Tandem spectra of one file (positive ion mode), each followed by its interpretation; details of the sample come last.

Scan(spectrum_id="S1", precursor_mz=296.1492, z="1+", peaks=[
    (296.1494,100,"C15H22NO5+ precursor"),
    (250.1438,24,"C14H20NO3+ loss of CH2O2"),
    (165.0910,16,"C10H13O2+"),
    (149.0961,12,"C10H13O+"),
    (238.1074,10,"C12H16NO4+ loss of C3H6O"),
    (208.1332,9,"C12H18NO2+ loss of C3H4O3"),
    (191.1067,8,"C12H15O2+"),
    (192.1019,8,"C11H14NO2+"),
    (202.0777,8),
    (74.0237,8,"C2H4NO2+"),
    (254.1387,5,"C13H20NO4+ loss of C2H2O"),
    (278.1023,4),
    (136.0757,4,"C8H10NO+"),
    (223.1328,4,"C13H19O3+ loss of C2H3NO2"),
    (132.0807,4,"C9H10N+"),
    (178.0863,3,"C10H12NO2+"),
    (251.1470,3),
    (137.0790,3),
    (160.0757,3,"C10H10NO+"),
    (190.1226,3,"C12H16NO+"),
    (105.0699,3,"C8H9+"),
    (133.0647,3,"C9H9O+"),
    (232.1333,2,"C14H18NO2+ loss of CH2O2 + H2O"),
    (278.1389,2,"C15H20NO4+ loss of H2O"),
    (222.1125,2,"C12H16NO3+ loss of C3H6O2"),
    (206.0813,2,"C11H12NO3+ loss of C4H10O2"),
    (176.1070,2,"C11H14NO+"),
    (111.0804,2,"C7H11O+"),
    (99.0440,2,"C5H7O2+"),
    (250.1074,2,"C13H16NO4+ loss of C2H6O"),
    (80.0495,2,"C5H6N+"),
    (163.1119,2,"C11H15O+"),
    (161.0962,2,"C11H13O+"),
    (218.1176,1,"C13H16NO2+ loss of C2H6O3"),
    (140.0705,1,"C7H10NO2+"),
    (107.0855,1,"C8H11+")
])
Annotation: Likely formula C15H21NO5 ([M+H]+, ion C15H22NO5+). Estimated probability 0.88. tR 3.0 min.

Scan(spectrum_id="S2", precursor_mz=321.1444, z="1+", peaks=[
    (321.1442,100,"C16H21N2O5+ precursor"),
    (303.1336,33,"C16H19N2O4+ loss of H2O"),
    (271.1076,14,"C15H15N2O3+ loss of CH6O2"),
    (275.1388,8,"C15H19N2O3+ loss of CH2O2"),
    (275.0912,8,"C15H15O5+ loss of CH6N2"),
    (202.0777,8),
    (303.0973,7),
    (229.0858,6,"C14H13O3+ loss of C2H8N2O2"),
    (257.1170,6),
    (289.1182,6,"C15H17N2O4+ loss of CH4O"),
    (275.1023,6,"C14H15N2O4+ loss of C2H6O"),
    (261.1231,5,"C14H17N2O3+ loss of C2H4O2"),
    (201.0909,5,"C13H13O2+"),
    (303.1227,5),
    (277.1544,5,"C15H21N2O3+ loss of CO2"),
    (257.0809,5,"C15H13O4+ loss of CH8N2O"),
    (275.1277,4),
    (187.1117,4,"C13H15O+"),
    (229.1222,4,"C15H17O2+ loss of CH4N2O3"),
    (304.1182,4,"C16H18NO5+ loss of NH3"),
    (303.0861,4),
    (215.1067,4,"C14H15O2+"),
    (204.1018,4,"C12H14NO2+"),
    (215.0702,4,"C13H11O3+"),
    (173.0960,4,"C12H13O+"),
    (187.0753,3,"C12H11O2+"),
    (247.0963,3,"C14H15O4+ loss of C2H6N2O"),
    (159.0804,3,"C11H11O+"),
    (276.1230,3,"C15H18NO4+ loss of CH3NO"),
    (185.0961,3,"C13H13O+"),
    (157.1011,3,"C12H13+"),
    (229.0968,3,"C13H13N2O2+ loss of C3H8O3"),
    (189.0910,3,"C12H13O2+"),
    (259.1439,3,"C15H19N2O2+ loss of CH2O3"),
    (233.1283,3,"C13H17N2O2+ loss of C3H4O3"),
    (258.1127,3,"C15H16NO3+ loss of CH5NO2")
])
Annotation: Ion formula C16H21N2O5+; adduct and structure open. Estimated probability 0.91. tR 3.1 min.

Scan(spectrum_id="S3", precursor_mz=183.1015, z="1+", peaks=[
    (99.0440,100,"C5H7O2+ loss of C5H8O"),
    (183.1015,80,"C10H15O3+ precursor"),
    (165.0910,53,"C10H13O2+ loss of H2O"),
    (125.0597,51,"C7H9O2+ loss of C3H6O"),
    (123.0804,43),
    (137.0961,34),
    (155.1066,31,"C9H15O2+ loss of CO"),
    (95.0855,23,"C7H11+ loss of C3H4O3"),
    (127.0753,18,"C7H11O2+ loss of C3H4O"),
    (93.0699,14,"C7H9+ loss of C3H6O3"),
    (97.0648,14,"C6H9O+ loss of C4H6O2"),
    (147.0804,13,"C10H11O+ loss of 2 H2O"),
    (109.1011,12,"C8H13+ loss of C2H2O3"),
    (71.0491,12,"C4H7O+"),
    (141.0910,12,"C8H13O2+ loss of C2H2O"),
    (119.0855,10,"C9H11+ loss of CH2O2 + H2O"),
    (81.0699,10,"C6H9+"),
    (124.0756,9),
    (43.0178,6,"C2H3O+"),
    (109.0647,5,"C7H9O+ loss of C3H6O2"),
    (113.9636,5),
    (101.0597,4,"C5H9O2+ loss of C5H6O"),
    (95.0491,4,"C6H7O+ loss of C4H8O2"),
    (83.0491,4,"C5H7O+"),
    (166.0862,3),
    (55.0542,3),
    (137.0597,3),
    (85.0648,3),
    (113.0597,3),
    (69.0334,2),
    (105.0699,2),
    (165.0546,2),
    (85.0284,2),
    (67.0542,2),
    (79.0542,2)
])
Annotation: Likely formula C10H14O3 ([M+H]+, ion C10H15O3+). Estimated probability 0.83. tR 2.9 min.

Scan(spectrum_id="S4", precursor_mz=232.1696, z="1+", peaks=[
    (232.1695,100,"C15H22NO+ precursor"),
    (214.1590,27,"C15H20N+ loss of H2O"),
    (186.1277,14,"C13H16N+ loss of C2H6O"),
    (172.1121,11,"C12H14N+ loss of C3H8O"),
    (158.0964,5,"C11H12N+ loss of C4H10O"),
    (202.0777,5),
    (134.0964,3,"C9H12N+ loss of C6H10O"),
    (135.1042,1),
    (199.1357,1),
    (176.1070,1),
    (203.0857,1)
])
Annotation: Likely formula C15H21NO ([M+H]+, ion C15H22NO+). Estimated probability 0.78. tR 3.1 min.

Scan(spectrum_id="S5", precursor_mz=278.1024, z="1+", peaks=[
    (278.1025,100,"C14H16NO5+ precursor"),
    (260.0917,36,"C14H14NO4+ loss of H2O"),
    (260.1282,29),
    (202.0777,22),
    (232.0969,22,"C13H14NO3+ loss of CH2O2"),
    (112.0756,19,"C6H10NO+"),
    (261.1235,16),
    (260.1644,14),
    (246.1125,10),
    (233.1283,9),
    (232.1333,9),
    (218.1177,8),
    (218.0811,8,"C12H12NO3+ loss of C2H4O2"),
    (124.0757,7,"C7H10NO+"),
    (214.0864,7,"C13H12NO2+ loss of CH2O2 + H2O"),
    (250.1075,7,"C13H16NO4+ loss of CO"),
    (234.1488,6),
    (86.0964,6),
    (204.1019,6,"C12H14NO2+ loss of C2H2O3"),
    (260.1113,6),
    (188.1071,6,"C12H14NO+ loss of C2H2O4"),
    (261.0871,6),
    (190.0864,5,"C11H12NO2+ loss of C3H4O3"),
    (204.1385,5),
    (70.0651,5,"C4H8N+"),
    (120.0808,5,"C8H10N+"),
    (189.0909,5,"C12H13O2+ loss of C2H3NO3"),
    (216.1018,5,"C13H14NO2+ loss of CH2O3"),
    (242.1175,5),
    (234.1128,5,"C13H16NO3+ loss of CO2"),
    (190.1226,4,"C12H16NO+ loss of C2O4"),
    (203.0805,4),
    (246.1314,4),
    (110.0599,4,"C6H8NO+"),
    (126.0549,4,"C6H8NO2+"),
    (84.0808,4,"C5H10N+")
])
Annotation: Ion formula C14H16NO5+; adduct and structure open. Estimated probability 0.94. tR 2.9 min.
Possible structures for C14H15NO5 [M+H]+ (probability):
  MCA17-1, CC=CC=CC=CC(O)=C1C(=O)NC(CC(=O)O)C1=O 13%
  something else 87%

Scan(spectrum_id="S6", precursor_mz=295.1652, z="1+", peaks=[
    (136.0757,100,"C8H10NO+"),
    (295.1649,47,"C15H23N2O4+ precursor"),
    (250.1438,46,"C14H20NO3+ loss of CH3NO"),
    (278.1387,12,"C15H20NO4+ loss of NH3"),
    (277.1545,9,"C15H21N2O3+ loss of H2O"),
    (277.1182,7),
    (86.0964,6,"C5H12N+"),
    (278.1024,5),
    (202.0777,5),
    (149.0961,4),
    (218.0811,3),
    (232.0969,3),
    (165.0910,3),
    (249.1121,3),
    (121.0648,3),
    (250.1074,3),
    (161.0961,3),
    (119.0491,3),
    (249.1234,3),
    (133.1011,3),
    (134.0964,3),
    (231.1016,3),
    (236.0917,3),
    (249.1596,3),
    (277.1071,3),
    (192.1019,3),
    (132.1019,3),
    (191.1067,2),
    (189.0910,2),
    (208.1332,2),
    (249.0758,2),
    (206.1176,2),
    (203.1066,2),
    (139.0753,2),
    (253.1183,2)
])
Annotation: Likely formula C15H22N2O4 ([M+H]+, ion C15H23N2O4+). Class: Carboxylic acids and derivatives. Estimated probability 0.92. tR 3.0 min.

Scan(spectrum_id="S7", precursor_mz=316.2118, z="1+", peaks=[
    (102.0913,100,"C5H12NO+"),
    (316.2119,49,"C16H30NO5+ precursor"),
    (123.1168,25),
    (62.0601,6,"C2H8NO+"),
    (81.0699,5,"C6H9+"),
    (115.0390,4,"C5H7O3+"),
    (128.1070,4,"C7H14NO+"),
    (202.0777,4),
    (184.1697,2)
])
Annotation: Likely formula C16H29NO5 ([M+H]+, ion C16H30NO5+). Class: Fatty Acyls. Estimated probability 0.91. tR 3.0 min.
Possible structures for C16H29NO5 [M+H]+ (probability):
  COC(=O)CCC(=O)OCCN1C(C)(C)CC(O)CC1(C)C 11%
  CC1(C)CC(OC(=O)CCCC(=O)O)CC(C)(C)N1CCO (in silico) 3%
  COC(=O)CCC(=O)OC1CC(C)(C)N(CCO)C(C)(C)C1 (in silico) 3%
  something else 83%

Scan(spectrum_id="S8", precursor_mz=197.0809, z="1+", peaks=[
    (151.0754,100,"C9H11O2+ loss of CH2O2"),
    (169.0860,58,"C9H13O3+ loss of CO"),
    (137.0597,53,"C8H9O2+ loss of C2H4O2"),
    (123.0804,37),
    (179.0703,29,"C10H11O3+ loss of H2O"),
    (79.0543,18,"C6H7+"),
    (109.0648,18,"C7H9O+ loss of C3H4O3"),
    (197.0808,16,"C10H13O4+ precursor"),
    (107.0491,13,"C7H7O+ loss of C3H6O3"),
    (179.1067,13),
    (133.0648,12,"C9H9O+ loss of CH2O2 + H2O"),
    (72.0808,11),
    (55.0179,11,"C3H3O+"),
    (179.1543,10),
    (105.0699,10,"C8H9+ loss of C2H4O4"),
    (95.0855,9,"C7H11+"),
    (107.0855,8,"C8H11+ loss of C2H2O4"),
    (81.0699,8,"C6H9+"),
    (95.0491,7,"C6H7O+"),
    (137.0961,7),
    (70.0651,6),
    (169.1336,6),
    (133.1012,6),
    (161.0961,5),
    (93.0699,5,"C7H9+"),
    (135.0805,5,"C9H11O+ loss of CH2O3"),
    (124.0757,5),
    (152.1070,5),
    (97.0648,5,"C6H9O+"),
    (109.1011,5,"C8H13+ loss of C2O4"),
    (135.1169,4),
    (123.0440,4),
    (91.0542,4),
    (180.1019,4),
    (151.1117,4),
    (119.0855,3)
])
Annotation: Ion formula C10H13O4+; adduct and structure open. Estimated probability 1.00. tR 2.9 min.

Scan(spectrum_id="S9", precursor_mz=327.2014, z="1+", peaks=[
    (89.0597,100,"C4H9O2+"),
    (133.0859,45,"C6H13O3+"),
    (202.0777,23),
    (177.1121,7,"C8H17O4+"),
    (327.2012,5,"C14H31O8+ precursor"),
    (87.0440,3),
    (59.0492,3),
    (203.0802,3),
    (203.0866,2)
])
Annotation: heptaethylene glycol, OCCOCCOCCOCCOCCOCCOCCO; C14H30O8, [M+H]+. No standard was run. Class: Organooxygen compounds. Estimated probability 0.95. tR 3.0 min.
Possible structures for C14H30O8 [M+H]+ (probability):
  heptaethylene glycol, OCCOCCOCCOCCOCCOCCOCCO 95%
  something else 5%

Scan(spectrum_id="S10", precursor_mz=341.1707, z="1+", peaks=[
    (341.1706,100,"C16H25N2O6+ precursor"),
    (282.1574,13,"C14H22N2O4+•"),
    (100.0757,10,"C5H10NO+"),
    (202.0777,8),
    (323.1239,6),
    (277.1070,6,"C15H17O5+ loss of CH8N2O"),
    (103.0390,5,"C4H7O3+"),
    (324.1078,5),
    (305.1020,5),
    (323.1124,5),
    (89.0597,4,"C4H9O2+"),
    (323.1597,4,"C16H23N2O5+ loss of H2O"),
    (326.1473,4,"C15H22N2O6+•"),
    (231.1016,4,"C14H15O3+"),
    (259.0966,4,"C15H15O4+ loss of CH10N2O2"),
    (295.1290,3,"C14H19N2O5+ loss of C2H6O"),
    (217.0859,3,"C13H13O3+"),
    (295.1176,3,"C15H19O6+ loss of CH6N2"),
    (278.1023,3,"C14H16NO5+ loss of C2H9NO"),
    (242.1177,3,"C15H16NO2+ loss of CH9NO4"),
    (249.1121,3,"C14H17O4+ loss of C2H8N2O2"),
    (189.0911,3,"C12H13O2+"),
    (203.0703,3),
    (296.1128,3,"C14H18NO6+ loss of C2H7N"),
    (207.1015,3,"C12H15O3+"),
    (203.1066,2,"C13H15O2+"),
    (187.1119,2,"C13H15O+"),
    (173.0962,2,"C12H13O+"),
    (177.0910,2,"C11H13O2+"),
    (161.0961,2,"C11H13O+"),
    (87.0441,2,"C4H7O2+"),
    (287.0917,2),
    (175.0754,2,"C11H11O2+"),
    (263.0914,2,"C14H15O5+ loss of C2H10N2O"),
    (306.0972,2),
    (277.0709,2)
])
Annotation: Tentative composition C16H25N2O6+. This ion alone may not settle the call. Estimated probability 0.71. tR 3.0 min.

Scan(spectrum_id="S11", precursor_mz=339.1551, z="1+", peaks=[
    (339.1538,100,"C16H23N2O6+ precursor"),
    (179.0702,46,"C10H11O3+"),
    (321.1447,42,"C16H21N2O5+ loss of H2O"),
    (196.0968,41,"C10H14NO3+"),
    (136.0757,38,"C8H10NO+"),
    (202.0777,29),
    (321.0968,28),
    (321.1083,28),
    (322.1285,26,"C16H20NO6+ loss of NH3"),
    (137.0597,25,"C8H9O2+"),
    (275.0914,24,"C15H15O5+ loss of CH8N2O"),
    (322.1398,24),
    (293.1020,23,"C15H17O6+ loss of CH6N2"),
    (187.1118,21,"C13H15O+"),
    (247.0965,21,"C14H15O4+ loss of C2H8N2O2"),
    (321.1333,18),
    (307.1286,18,"C15H19N2O5+ loss of CH4O"),
    (84.0444,18,"C4H6NO+"),
    (275.1279,16),
    (105.0698,16,"C8H9+"),
    (233.0809,15,"C13H13O4+"),
    (204.1383,15,"C13H18NO+"),
    (205.0858,15,"C12H13O3+"),
    (303.1228,15),
    (293.1134,14,"C14H17N2O5+ loss of C2H6O"),
    (189.0910,14,"C12H13O2+"),
    (201.0909,14,"C13H13O2+"),
    (203.1067,14,"C13H15O2+"),
    (303.0864,13),
    (229.0859,13,"C14H13O3+"),
    (187.0754,13,"C12H11O2+"),
    (145.1012,13,"C11H13+"),
    (231.1015,13,"C14H15O3+"),
    (261.1234,12,"C14H17N2O3+ loss of C2H6O3"),
    (293.1499,12,"C15H21N2O4+ loss of CH2O2"),
    (215.0703,12,"C13H11O3+")
])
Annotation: Likely formula C16H22N2O6 ([M+H]+, ion C16H23N2O6+). Estimated probability 0.87. tR 3.1 min.

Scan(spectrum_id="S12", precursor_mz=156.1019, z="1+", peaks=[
    (156.1019,100,"C8H14NO2+ precursor"),
    (111.0804,75,"C7H11O+ loss of CH3NO"),
    (83.0855,63,"C6H11+ loss of C2H3NO2"),
    (139.0753,59,"C8H11O2+ loss of NH3"),
    (138.0008,50),
    (128.1070,38,"C7H14NO+ loss of CO"),
    (138.0913,26,"C8H12NO+ loss of H2O"),
    (69.0699,25,"C5H9+ loss of C3H5NO2"),
    (110.0964,22,"C7H12N+ loss of CH2O2"),
    (93.0699,20,"C7H9+ loss of CH5NO2"),
    (97.0648,19,"C6H9O+ loss of C2H5NO"),
    (95.0855,16,"C7H11+ loss of CH3NO2"),
    (86.0964,14,"C5H12N+ loss of C3H2O2"),
    (55.0543,12,"C4H7+"),
    (121.0648,9,"C8H9O+ loss of H2O + NH3"),
    (111.0441,9,"C6H7O2+ loss of C2H7N"),
    (79.0542,7,"C6H7+ loss of C2H7NO2"),
    (114.0549,7,"C5H8NO2+ loss of C3H6"),
    (55.0179,6,"C3H3O+"),
    (110.0600,6,"C6H8NO+ loss of C2H6O"),
    (85.1012,5,"C6H13+ loss of C2HNO2"),
    (126.0913,5,"C7H12NO+ loss of CH2O"),
    (96.0444,5,"C5H6NO+ loss of C3H8O"),
    (67.0542,5,"C5H7+ loss of C3H7NO2"),
    (86.0236,5,"C3H4NO2+ loss of C5H10"),
    (86.0601,4,"C4H8NO+ loss of C4H6O"),
    (124.0756,4,"C7H10NO+ loss of CH4O"),
    (43.0178,4,"C2H3O+"),
    (96.0807,3),
    (129.0910,2),
    (83.0492,2),
    (59.0492,2),
    (95.0490,2),
    (110.0681,2),
    (57.0700,2),
    (72.0444,2)
])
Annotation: Ion formula C8H14NO2+; adduct and structure open. Estimated probability 1.00. tR 2.9 min.

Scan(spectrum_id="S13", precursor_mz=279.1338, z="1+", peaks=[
    (147.0917,100,"C9H11N2+"),
    (279.1338,73,"C14H19N2O4+ precursor"),
    (219.0652,54,"C12H11O4+ loss of C2H8N2"),
    (111.0440,42,"C6H7O2+"),
    (221.0444,26),
    (261.0759,19),
    (191.0703,18,"C11H11O3+ loss of C3H8N2O"),
    (261.1234,17,"C14H17N2O3+ loss of H2O"),
    (202.0777,13),
    (262.1074,9,"C14H16NO4+ loss of NH3"),
    (233.0808,8,"C13H13O4+ loss of CH6N2"),
    (69.0335,8,"C4H5O+"),
    (247.1078,7,"C13H15N2O3+ loss of CH4O"),
    (163.0753,6,"C10H11O2+"),
    (149.0597,6,"C9H9O2+"),
    (234.1125,6,"C13H16NO3+ loss of CH3NO"),
    (195.0652,5,"C10H11O4+ loss of C4H8N2"),
    (261.1599,5),
    (149.0233,5,"C8H5O3+"),
    (233.1284,5,"C13H17N2O2+ loss of CH2O2"),
    (139.0754,4,"C8H11O2+"),
    (229.0972,4,"C13H13N2O2+ loss of CH6O2"),
    (261.0869,4),
    (193.0495,4),
    (123.0804,4),
    (205.0859,3),
    (167.0703,3),
    (216.1020,3),
    (218.1176,3),
    (151.0390,3),
    (261.1127,3),
    (235.1440,3),
    (233.1171,3),
    (124.0757,3),
    (173.0961,3),
    (219.1123,3)
])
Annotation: Ion formula C14H19N2O4+; adduct and structure open. Estimated probability 0.99. tR 3.0 min.

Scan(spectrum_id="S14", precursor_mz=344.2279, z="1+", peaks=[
    (89.0597,100,"C4H9O2+"),
    (133.0859,62,"C6H13O3+"),
    (327.2014,29,"C14H31O8+ loss of NH3"),
    (202.0777,18),
    (177.1121,17,"C8H17O4+"),
    (239.1490,3),
    (203.0862,3),
    (87.0441,2),
    (203.0804,2),
    (221.1383,2)
])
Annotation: heptaethylene glycol, OCCOCCOCCOCCOCCOCCOCCO; C14H30O8, [M+NH4]+. No standard was run. Class: Organooxygen compounds. Estimated probability 0.95. tR 3.0 min.
Possible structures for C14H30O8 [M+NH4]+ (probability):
  heptaethylene glycol, OCCOCCOCCOCCOCCOCCOCCO 95%
  something else 5%

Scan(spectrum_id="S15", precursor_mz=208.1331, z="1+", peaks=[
    (208.1331,100,"C12H18NO2+ precursor"),
    (190.1226,9,"C12H16NO+ loss of H2O"),
    (176.1070,8,"C11H14NO+ loss of CH4O"),
    (164.0706,5,"C9H10NO2+ loss of C3H8"),
    (202.0777,4),
    (190.0863,3),
    (162.0913,3,"C10H12NO+ loss of C2H6O"),
    (190.0498,3),
    (176.0706,3),
    (148.1120,3,"C10H14N+ loss of C2H4O2"),
    (180.1019,2,"C10H14NO2+ loss of C2H4"),
    (94.0651,2,"C6H8N+"),
    (162.0549,2),
    (148.0757,2,"C9H10NO+ loss of C3H8O"),
    (162.1277,2,"C11H16N+ loss of CH2O2"),
    (180.0656,1),
    (166.0863,1,"C9H12NO2+ loss of C3H6"),
    (138.0913,1,"C8H12NO+ loss of C4H6O"),
    (134.0964,1,"C9H12N+ loss of C3H6O2"),
    (163.0754,1,"C10H11O2+ loss of C2H7N"),
    (152.0706,1,"C8H10NO2+ loss of C4H8"),
    (136.0756,1,"C8H10NO+ loss of C4H8O"),
    (138.0550,1,"C7H8NO2+ loss of C5H10"),
    (121.0885,1),
    (120.0807,1,"C8H10N+ loss of C4H8O2"),
    (166.0497,1),
    (166.1308,1),
    (203.0805,1),
    (164.1068,1,"C10H14NO+ loss of C2H4O"),
    (184.9693,1),
    (93.0699,1,"C7H9+"),
    (107.0854,1,"C8H11+"),
    (146.0600,1,"C9H8NO+ loss of C3H10O"),
    (137.0959,1),
    (119.0855,1,"C9H11+ loss of C3H7NO2"),
    (152.1070,1,"C9H14NO+ loss of C3H4O")
])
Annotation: Ion formula C12H18NO2+; adduct and structure open. Estimated probability 1.00. tR 2.9 min.

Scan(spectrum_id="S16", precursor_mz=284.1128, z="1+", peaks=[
    (266.1024,100,"C13H16NO5+ loss of H2O"),
    (284.1130,43,"C13H18NO6+ precursor"),
    (238.1074,25,"C12H16NO4+ loss of CH2O2"),
    (192.1019,19,"C11H14NO2+ loss of C2H4O4"),
    (60.0444,16,"C2H6NO+"),
    (107.0855,10,"C8H11+"),
    (202.0777,10),
    (266.1498,9),
    (151.0754,8,"C9H11O2+"),
    (220.0969,7,"C12H14NO3+ loss of CH2O2 + H2O"),
    (266.1750,6),
    (114.0549,5,"C5H8NO2+"),
    (266.1388,4),
    (198.1125,4),
    (248.0919,3),
    (164.1071,3),
    (170.0924,3),
    (177.0911,2),
    (133.0647,2),
    (267.1059,2),
    (138.0913,2),
    (224.0919,2),
    (194.1176,2)
])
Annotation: Likely formula C13H17NO6 ([M+H]+, ion C13H18NO6+). Estimated probability 0.93. tR 2.9 min.

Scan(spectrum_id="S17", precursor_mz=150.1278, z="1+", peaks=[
    (91.0542,100,"C7H7+ loss of C3H9N"),
    (119.0854,64,"C9H11+ loss of CH5N"),
    (150.1277,44,"C10H16N+ precursor")
])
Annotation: Ion formula C10H16N+; adduct and structure open. Class: Benzene and substituted derivatives. Estimated probability 1.00. tR 3.0 min.

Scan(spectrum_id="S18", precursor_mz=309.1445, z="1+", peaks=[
    (309.1442,100,"C15H21N2O5+ precursor"),
    (291.1336,36,"C15H19N2O4+ loss of H2O"),
    (291.0968,25),
    (265.1546,15,"C14H21N2O3+ loss of CO2"),
    (292.1180,15,"C15H18NO5+ loss of NH3"),
    (263.1384,10,"C14H19N2O3+ loss of CH2O2"),
    (292.0816,10),
    (291.1699,10),
    (202.0777,10),
    (247.1441,10,"C14H19N2O2+ loss of CH2O3"),
    (246.1125,9,"C14H16NO3+ loss of CH5NO2"),
    (263.0908,9,"C14H15O5+ loss of CH6N2"),
    (59.0492,9,"C3H7O+"),
    (217.0860,7,"C13H13O3+ loss of C2H8N2O2"),
    (274.1075,7,"C15H16NO4+ loss of H2O + NH3"),
    (245.0802,7,"C14H13O4+ loss of CH8N2O"),
    (291.1222,7),
    (264.1231,7,"C14H18NO4+ loss of CH3NO"),
    (273.1226,7,"C15H17N2O3+ loss of 2 H2O"),
    (291.0857,7),
    (277.1181,6,"C14H17N2O4+ loss of CH4O"),
    (263.1020,6,"C13H15N2O4+ loss of C2H6O"),
    (248.1282,6,"C14H18NO3+ loss of CH3NO2"),
    (245.0915,6,"C13H13N2O3+ loss of C2H8O2"),
    (189.0910,6,"C12H13O2+"),
    (175.0753,5,"C11H11O2+"),
    (203.1066,5,"C13H15O2+"),
    (245.1173,5),
    (124.0757,5,"C7H10NO+"),
    (86.0964,5,"C5H12N+"),
    (218.1175,5,"C13H16NO2+ loss of C2H5NO3"),
    (203.0703,5,"C12H11O3+"),
    (173.0961,5,"C12H13O+"),
    (249.1234,4,"C13H17N2O3+ loss of C2H4O2"),
    (230.1176,4,"C14H16NO2+ loss of CH5NO3"),
    (231.1016,4,"C14H15O3+ loss of CH6N2O2")
])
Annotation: Ion formula C15H21N2O5+; adduct and structure open. Estimated probability 0.99. tR 2.9 min.

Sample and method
MS platform: Orbitrap Exploris 120
Preparation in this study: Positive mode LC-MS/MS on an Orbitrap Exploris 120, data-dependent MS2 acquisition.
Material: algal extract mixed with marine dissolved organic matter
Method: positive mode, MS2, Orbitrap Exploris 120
Project: DOM Interlab LCMS Study - Lab 19
Keywords: Marine DOM, Algal Extract, Interlab LCMS Study
Repository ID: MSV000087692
